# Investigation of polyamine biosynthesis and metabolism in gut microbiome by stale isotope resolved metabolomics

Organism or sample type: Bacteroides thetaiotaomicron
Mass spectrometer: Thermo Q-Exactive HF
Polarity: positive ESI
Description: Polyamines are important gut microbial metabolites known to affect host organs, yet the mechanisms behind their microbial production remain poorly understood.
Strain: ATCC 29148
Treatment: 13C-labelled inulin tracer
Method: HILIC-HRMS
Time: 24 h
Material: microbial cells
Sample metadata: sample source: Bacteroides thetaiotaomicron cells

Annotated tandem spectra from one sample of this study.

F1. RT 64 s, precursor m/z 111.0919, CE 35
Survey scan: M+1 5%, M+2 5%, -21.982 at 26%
56.0705(1)
58.0898(1)
64.9501(1)
70.0658(15) C4H8N+
83.0609(3) C4H7N2+
83.9311(1)
95.0609(3) C5H7N2+
96.9948(1)
111.0920(100) C6H11N2+ (precursor)
Call: Ion formula C6H11N2+; adduct and structure open.

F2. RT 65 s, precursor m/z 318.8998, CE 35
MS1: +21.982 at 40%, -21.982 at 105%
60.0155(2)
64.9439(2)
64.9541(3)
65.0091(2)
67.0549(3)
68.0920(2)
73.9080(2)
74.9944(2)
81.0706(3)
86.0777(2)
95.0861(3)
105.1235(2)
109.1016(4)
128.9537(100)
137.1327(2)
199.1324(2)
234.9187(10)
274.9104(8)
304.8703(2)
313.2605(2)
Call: Unassigned.

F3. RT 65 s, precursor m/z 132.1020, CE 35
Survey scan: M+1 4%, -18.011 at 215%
60.0452(8) C2H6NO+
70.0658(22) C4H8N+
72.0814(16) C4H10N+
73.0351(5)
87.0921(18)
88.0762(100) C4H10NO+
89.1157(8)
90.0554(19) C3H8NO2+
114.0916(10) C6H12NO+
129.8514(5)
132.1020(9) C6H14NO2+ (precursor)
Call: Ion formula C6H14NO2+; adduct and structure open.

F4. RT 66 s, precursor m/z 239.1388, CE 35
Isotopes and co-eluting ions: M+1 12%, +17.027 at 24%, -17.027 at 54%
56.0503(9) C3H6N+
66.0030(4)
75.0540(4)
148.1120(10) C10H14N+
164.1075(7) C10H14NO+
165.1387(18) C10H17N2+
166.1227(9) C10H16NO+
176.1074(16) C11H14NO+
193.1336(100) C11H17N2O+
194.0849(7)
194.1177(5) C11H16NO2+
194.1375(8)
208.2294(5)
212.1282(19) C11H18NO3+
221.1285(26) C12H17N2O2+
239.1389(71) C12H19N2O3+ (precursor)
Call: Ion formula C12H19N2O3+; adduct and structure open.

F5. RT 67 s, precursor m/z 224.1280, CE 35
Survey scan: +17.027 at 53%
55.9361(4)
58.0659(4) C3H8N+
60.0815(6) C3H10N+
62.9825(4)
64.0338(4)
79.0548(10) C6H7+
89.0604(7)
93.0704(37) C7H9+
115.1534(4)
119.0494(6) C8H7O+
121.0652(32) C8H9O+
149.0231(9)
165.0548(60) C9H9O3+
169.2051(4)
184.8890(8)
224.1283(100) C12H18NO3+ (precursor)
Call: Ion formula C12H18NO3+; adduct and structure open.

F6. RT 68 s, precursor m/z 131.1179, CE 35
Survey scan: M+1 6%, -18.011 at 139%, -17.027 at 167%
57.0707(10) C4H9+
60.0452(7) C2H6NO+
70.0659(10) C4H8N+
72.0815(4)
74.0970(14) C4H12N+
87.0922(39) C4H11N2+
88.0763(31) C4H10NO+
88.1126(100) C5H14N+
89.1160(16)
90.0554(7)
100.9029(3)
113.1079(3)
Call: Likely formula C6H14N2O ([M+H]+, ion C6H15N2O+).

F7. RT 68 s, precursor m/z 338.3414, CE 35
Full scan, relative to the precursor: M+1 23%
57.0707(53) C4H9+
69.0706(70) C5H9+
71.0862(39) C5H11+
81.0705(45) C6H9+
83.0862(86) C6H11+
95.0860(52) C7H11+
97.0653(21) C6H9O+
97.1017(84) C7H13+
100.0762(28) C5H10NO+
107.0860(23) C8H11+
109.1016(37) C8H13+
111.0808(28) C7H11O+
111.1172(38) C8H15+
114.0917(38) C6H12NO+
121.1015(38) C9H13+
125.0963(24) C8H13O+
128.1072(22) C7H14NO+
135.1170(46) C10H15+
149.1326(36) C11H17+
303.3046(48) C22H39+
321.3152(51) C22H41O+
338.3418(100) C22H44NO+ (precursor)
Call: Ion formula C22H44NO+; adduct and structure open. May be an in-source fragment.

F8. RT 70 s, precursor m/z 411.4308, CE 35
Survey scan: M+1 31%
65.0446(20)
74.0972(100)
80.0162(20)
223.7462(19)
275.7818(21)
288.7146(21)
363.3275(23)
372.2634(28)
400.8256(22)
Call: Unassigned.
